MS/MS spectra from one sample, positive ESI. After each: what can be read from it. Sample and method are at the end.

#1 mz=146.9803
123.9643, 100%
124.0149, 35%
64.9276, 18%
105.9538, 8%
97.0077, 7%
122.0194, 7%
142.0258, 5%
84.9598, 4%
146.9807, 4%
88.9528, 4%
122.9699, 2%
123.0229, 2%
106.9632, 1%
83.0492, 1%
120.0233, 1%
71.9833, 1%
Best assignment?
Unassigned. Observed at 2.0 min.

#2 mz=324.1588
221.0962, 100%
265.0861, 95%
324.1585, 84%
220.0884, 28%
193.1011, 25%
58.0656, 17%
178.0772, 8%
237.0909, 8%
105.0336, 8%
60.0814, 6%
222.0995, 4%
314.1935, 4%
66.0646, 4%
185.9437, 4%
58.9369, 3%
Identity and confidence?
Composition C20H22NO3+; not identified further. Observed at 2.1 min.
Assigned peaks: 58.0656: C3H8N+ | 60.0814: C3H10N+ | 105.0336: C7H5O+ | 193.1011: C15H13+ | 220.0884: C16H12O+• | 221.0962: C16H13O+ | 237.0909: C16H13O2+ (loss of C4H9NO) | 265.0861: C17H13O3+ (loss of C3H9N) | 324.1585: C20H22NO3+ (precursor)

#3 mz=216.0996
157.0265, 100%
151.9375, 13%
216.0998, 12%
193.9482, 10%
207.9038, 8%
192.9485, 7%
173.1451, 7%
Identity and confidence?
Composition C11H15NNaO2+; not identified further. Another ion of the same compound would help confirm this. Observed at 1.8 min.
Assigned peaks: 157.0265: C8H6NaO2+ (loss of C3H9N) | 216.0998: C11H15NNaO2+ (precursor)

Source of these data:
MS platform: Q Exactive
Method: Luna 1.6 um C18 Polar
Run type: blank
Data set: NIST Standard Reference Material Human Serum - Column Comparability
